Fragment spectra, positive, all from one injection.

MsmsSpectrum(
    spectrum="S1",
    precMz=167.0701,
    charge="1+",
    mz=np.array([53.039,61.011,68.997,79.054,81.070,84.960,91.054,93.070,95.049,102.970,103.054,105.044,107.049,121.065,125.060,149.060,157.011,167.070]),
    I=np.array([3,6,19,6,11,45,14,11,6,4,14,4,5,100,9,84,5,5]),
    ion=["","","C3HO2+ (C6H10O lost)","C6H7+ (C3H4O3 lost)","C6H9+ (C3H2O3 lost)","","C7H7+ (C2H4O3 lost)","C7H9+ (C2H2O3 lost)","C6H7O+ (C3H4O2 lost)","","C8H7+ (CH2O2 + H2O lost)","","C7H7O+ (C2H4O2 lost)","C8H9O+ (CH2O2 lost)","C7H9O2+ (C2H2O lost)","C9H9O2+ (H2O lost)","","C9H11O3+ precursor"]
)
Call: Composition C9H11O3+; not identified further. Confidence 0.99. Observed at 2.5 min.

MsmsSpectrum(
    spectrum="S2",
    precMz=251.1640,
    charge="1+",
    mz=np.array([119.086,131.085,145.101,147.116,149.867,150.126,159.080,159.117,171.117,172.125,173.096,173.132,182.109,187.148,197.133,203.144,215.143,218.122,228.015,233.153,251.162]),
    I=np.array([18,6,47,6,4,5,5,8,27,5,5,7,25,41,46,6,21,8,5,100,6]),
    ion=["C9H11+","C10H11+","C11H13+","C11H15+","","","","C12H15+ (C3H8O3 lost)","C13H15+ (C2H8O3 lost)","","C12H13O+ (C3H10O2 lost)","C13H17+ (C2H6O3 lost)","C14H14+•","C14H19+ (CH2O2 + H2O lost)","C15H17+ (3 H2O lost)","","C15H19O+ (2 H2O lost)","","","C15H21O2+ (H2O lost)","C15H23O3+ precursor"]
)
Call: Likely formula C15H22O3 ([M+H]+, ion C15H23O3+). Confidence 0.96. Observed at 3.4 min.

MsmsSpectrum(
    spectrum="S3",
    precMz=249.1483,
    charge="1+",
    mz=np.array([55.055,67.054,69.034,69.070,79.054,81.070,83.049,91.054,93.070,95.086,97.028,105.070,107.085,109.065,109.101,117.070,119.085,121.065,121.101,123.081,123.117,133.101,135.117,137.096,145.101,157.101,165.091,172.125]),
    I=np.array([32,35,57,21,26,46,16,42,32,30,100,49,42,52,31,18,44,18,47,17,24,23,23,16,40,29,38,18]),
    ion=["C4H7+","C5H7+","C4H5O+","C5H9+","C6H7+","C6H9+","C5H7O+","C7H7+","C7H9+","C7H11+","C5H5O2+","C8H9+","C8H11+","C7H9O+","C8H13+","C9H9+","C9H11+","C8H9O+","C9H13+","C8H11O+","C9H15+","C10H13+","C10H15+","C9H13O+","C11H13+","C12H13+ (C3H8O3 lost)","C10H13O2+ (C5H8O lost)","C13H16+•"]
)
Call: Composition C15H21O3+; not identified further. Confidence 0.99. Observed at 4.2 min.

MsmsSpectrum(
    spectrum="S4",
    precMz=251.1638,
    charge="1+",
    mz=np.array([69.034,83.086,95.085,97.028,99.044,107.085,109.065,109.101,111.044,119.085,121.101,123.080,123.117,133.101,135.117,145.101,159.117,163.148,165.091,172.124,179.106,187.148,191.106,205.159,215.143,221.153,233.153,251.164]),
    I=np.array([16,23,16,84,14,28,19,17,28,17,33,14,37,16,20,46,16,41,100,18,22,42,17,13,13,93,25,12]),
    ion=["C4H5O+","C6H11+","C7H11+","C5H5O2+","C5H7O2+","C8H11+","C7H9O+","C8H13+","C6H7O2+","C9H11+","C9H13+","C8H11O+","C9H15+","C10H13+","C10H15+","C11H13+","C12H15+ (C3H8O3 lost)","C12H19+ (C3H4O3 lost)","C10H13O2+ (C5H10O lost)","C13H16+•","C11H15O2+ (C4H8O lost)","C14H19+ (CH2O2 + H2O lost)","C12H15O2+ (C3H8O lost)","C14H21O+ (CH2O2 lost)","C15H19O+ (2 H2O lost)","C14H21O2+ (CH2O lost)","C15H21O2+ (H2O lost)","C15H23O3+ precursor"]
)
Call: Composition C15H23O3+; not identified further. Confidence 1.00. Observed at 4.2 min.

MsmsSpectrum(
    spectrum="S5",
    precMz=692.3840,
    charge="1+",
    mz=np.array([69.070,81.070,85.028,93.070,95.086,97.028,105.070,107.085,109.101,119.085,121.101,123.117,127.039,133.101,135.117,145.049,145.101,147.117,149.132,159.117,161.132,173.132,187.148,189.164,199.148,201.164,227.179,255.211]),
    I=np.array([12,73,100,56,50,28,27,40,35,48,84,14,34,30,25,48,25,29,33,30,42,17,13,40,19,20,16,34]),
    ion=["C5H9+","C6H9+","C4H5O2+","C7H9+","C7H11+","C5H5O2+","C8H9+","C8H11+","C8H13+","C9H11+","C9H13+","C9H15+","C6H7O3+","C10H13+","C10H15+","C6H9O4+","C11H13+","C11H15+","C11H17+","C12H15+","C12H17+","C13H17+","C14H19+","C14H21+","C15H19+","C15H21+","C17H23+","C19H27+"]
)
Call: Likely formula C33H54O14 ([M+NH4]+, ion C33H58NO14+). Confidence 0.96. Observed at 5.0 min.

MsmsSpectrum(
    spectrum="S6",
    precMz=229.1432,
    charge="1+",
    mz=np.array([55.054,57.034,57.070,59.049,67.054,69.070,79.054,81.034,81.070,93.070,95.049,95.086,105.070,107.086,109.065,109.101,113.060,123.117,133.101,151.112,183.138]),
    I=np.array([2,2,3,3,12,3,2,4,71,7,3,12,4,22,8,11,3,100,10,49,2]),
    ion=["","","","","C5H7+","","","","C6H9+","C7H9+","","C7H11+","","C8H11+","C7H9O+","C8H13+","","C9H15+","C10H13+ (C2H8O4 lost)","C10H15O+ (C2H6O3 lost)",""]
)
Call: Likely formula C12H20O4 ([M+H]+, ion C12H21O4+). Confidence 0.79. Observed at 5.5 min.

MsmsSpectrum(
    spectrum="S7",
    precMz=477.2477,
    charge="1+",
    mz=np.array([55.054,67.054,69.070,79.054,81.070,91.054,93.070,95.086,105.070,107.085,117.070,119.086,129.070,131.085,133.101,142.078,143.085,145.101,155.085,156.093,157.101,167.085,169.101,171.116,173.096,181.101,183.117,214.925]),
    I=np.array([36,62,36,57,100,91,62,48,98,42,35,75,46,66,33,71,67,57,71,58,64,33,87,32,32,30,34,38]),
    ion=["C4H7+","C5H7+","C5H9+","C6H7+","C6H9+","C7H7+","C7H9+","C7H11+","C8H9+","C8H11+","C9H9+","C9H11+","C10H9+","C10H11+","C10H13+","C11H10+•","C11H11+","C11H13+","C12H11+","C12H12+•","C12H13+","C13H11+","C13H13+","C13H15+","C12H13O+","C14H13+","C14H15+",""]
)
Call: Composition C26H37O8+; not identified further. Confidence 0.91. Observed at 5.6 min.

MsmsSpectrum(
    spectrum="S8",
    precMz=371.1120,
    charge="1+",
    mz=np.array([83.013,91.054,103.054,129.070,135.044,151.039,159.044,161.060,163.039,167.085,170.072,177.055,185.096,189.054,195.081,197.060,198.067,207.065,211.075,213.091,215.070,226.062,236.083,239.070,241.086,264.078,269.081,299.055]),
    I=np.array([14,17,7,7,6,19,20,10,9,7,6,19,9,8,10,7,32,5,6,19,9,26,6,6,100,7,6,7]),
    ion=["C4H3O2+","C7H7+","C8H7+","C10H9+","C8H7O2+","C8H7O3+","C10H7O2+","C10H9O2+","C9H7O3+","C13H11+","","C10H9O3+","C13H13O+","C11H9O3+","C14H11O+","C13H9O2+","C13H10O2+•","C11H11O4+","C14H11O2+","C14H13O2+","C13H11O3+","C14H10O3+•","","C15H11O3+","C15H13O3+","","C16H13O4+","C16H11O6+ (C4H8O lost)"]
)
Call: Likely formula C20H18O7 ([M+H]+, ion C20H19O7+). Confidence 0.92. Observed at 5.9 min.
Chance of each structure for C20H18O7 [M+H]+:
  0.10 CC=C(C)c1c2c(c(C)c(O)c1C(=O)O)OC(=O)c1c(C)cc(O)cc1O2
  0.04 COC(=O)c1cc(-c2c(C)oc3c(C)c(OC(C)=O)ccc3c2=O)c(C)o1
  0.86 something else

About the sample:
Preparation in this study: LC-accurate mass MS/MS in positive ESI mode with a PFP column; mixtures of compound standards.
This injection: method: positive ESI, PFP column; run type: standard; material: mixture of reference compounds (metabolites and exposome chemicals)
Study: 2022 CASMI Contest - Raw Data
Repository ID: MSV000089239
